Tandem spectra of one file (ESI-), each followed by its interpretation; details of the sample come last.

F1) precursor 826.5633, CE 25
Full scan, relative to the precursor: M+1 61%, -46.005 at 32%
tall (>30%) | 303.234 [C20H31O2-] 766.554 [C44H79O8P-•]
medium (10-30%) | 255.234 [C16H31O2-] 327.235 703.651
short (<10%) | 78.958 [O3P-] 128.100 148.018 [C4H7NO3P-] 193.005 281.248 339.052 358.325 485.234 [C24H38O8P-] 549.423 629.933 667.610 691.487 [C44H68O4P-]
Interpretation: The ion is C45H81NO10P-. Estimated probability 0.90. RT = 9.9 min

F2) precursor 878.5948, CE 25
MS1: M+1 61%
tall (>30%) | 255.234 [C16H31O2-] 355.266 [C24H35O2-] 818.574 [C47H81NO8P- (loss of C2H4O2)]
medium (10-30%) | 311.276 [C23H35-]
short (<10%) | 168.042 224.070 257.229 281.250 [C18H33O2-] 301.219 [C20H29O2-] 303.234 [C20H31O2-] 307.266 309.281 [C20H37O2-] 329.251 480.312 580.348
Interpretation: [M+HCOO]- of PC 16:0_24:6, C48H84NO8P (rule-based lipid annotation). Chain lengths come from the fragments; sn-positions and double-bond positions are open. RT = 9.8 min

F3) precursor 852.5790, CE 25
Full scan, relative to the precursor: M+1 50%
tall (>30%) | 255.234 [C16H31O2-] 283.266 [C18H35O2-] 301.218 [C20H29O2-] 303.234 [C20H31O2-] 792.558 [C45H79NO8P- (loss of C2H4O2)]
medium (10-30%) | 257.228 [C19H29-] 281.249 [C18H33O2-] 329.250 [C22H33O2-]
short (<10%) | 168.042 203.182 224.070 [C7H15NO5P-] 259.245 285.261 301.904 480.311 506.329 508.343 [C25H51NO7P-]
Interpretation: phosphatidylcholine; PC 38:5; C46H82NO8P; [M+HCOO]-. RT = 9.8 min

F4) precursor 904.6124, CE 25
tall (>30%) | 112.985 281.250 [C18H33O2-] 355.264 [C24H35O2-]
medium (10-30%) | 844.588 [C49H83NO8P- (loss of C2H4O2)]
short (<10%) | 168.043 [C4H11NO4P-] 181.123 189.215 253.218 [C16H29O2-] 273.315 279.236 329.250 [C22H33O2-] 375.015 580.348 664.140
Interpretation: Ion C51H87NO10P-, likely [M+HCOO]- of C50H86NO8P; structure open. Likely class: Glycerophospholipids. Estimated probability 0.95. RT = 9.9 min

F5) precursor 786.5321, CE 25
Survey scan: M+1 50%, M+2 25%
tall (>30%) | 78.958 152.995 [C3H6O5P-] 279.234 [C18H31O2-] 281.250 [C18H33O2-] 283.265 [C18H35O2-] 419.258 [C21H40O6P-] 699.500 [C39H72O8P- (loss of C3H5NO2)]
medium (10-30%) | 277.218 [C18H29O2-] 415.228 [C28H31O3-] 417.243 [C21H38O6P-] 435.253 [C21H40O7P-] 437.270 [C21H42O7P-] 726.548 786.532 [precursor]
short (<10%) | 96.969 251.202 [C16H27O2-] 255.234 309.281
Interpretation: PS 36:2, C42H78NO10P, [M-H]-; phosphatidylserine by its class-specific fragments. RT = 9.8 min

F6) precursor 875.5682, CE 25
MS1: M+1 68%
tall (>30%) | 875.568 [precursor]
medium (10-30%) | 152.995 241.012 [C6H10O8P-] 281.250 [C18H33O2-] 295.264 431.257
short (<10%) | 78.958 [O3P-] 89.024 90.028 179.055 223.001 [C6H8O7P-] 297.041 [C16H9O6-] 301.950 417.245 [C28H33O3-] 579.298 593.310 [C28H50O11P-] 687.323 755.781
Interpretation: Fragments are those of a phosphatidylinositol. Mass fits PI 18:1_19:1, C46H85O13P, as [M-H]-. RT = 9.8 min

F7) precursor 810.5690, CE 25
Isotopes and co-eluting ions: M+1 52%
tall (>30%) | 303.234 [C20H31O2-] 750.546 [C43H77NO7P- (loss of C2H4O2)]
medium (10-30%) | 464.316 [C23H47NO6P-]
short (<10%) | 78.958 152.995 259.244 [C19H31-] 277.218 283.265 [C18H35O2-] 419.259 [C21H40O6P-] 446.305 [C23H45NO5P-] 723.502
Interpretation: Ion C45H81NO9P-, likely [M+HCOO]- of C44H80NO7P; structure open. Likely class: Glycerophospholipids. Estimated probability 0.98. RT = 9.9 min

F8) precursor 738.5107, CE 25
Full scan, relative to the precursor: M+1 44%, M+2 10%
tall (>30%) | 255.234 [C16H31O2-] 303.234 [C20H31O2-]
medium (10-30%) | 738.510 [precursor]
short (<10%) | 140.011 196.038 259.244 [C19H31-] 452.279 [C21H43NO7P-]
Interpretation: PE 16:0_20:4, C41H74NO8P, [M-H]-; phosphatidylethanolamine by its class-specific fragments. Chain lengths come from the fragments; sn-positions and double-bond positions are open. RT = 9.9 min

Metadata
Source: Homo sapiens
Acquired on: ABI Sciex 6600 TripleTOF
Material: Cultured cells
Genotype: circLARP2 knockout
Strain: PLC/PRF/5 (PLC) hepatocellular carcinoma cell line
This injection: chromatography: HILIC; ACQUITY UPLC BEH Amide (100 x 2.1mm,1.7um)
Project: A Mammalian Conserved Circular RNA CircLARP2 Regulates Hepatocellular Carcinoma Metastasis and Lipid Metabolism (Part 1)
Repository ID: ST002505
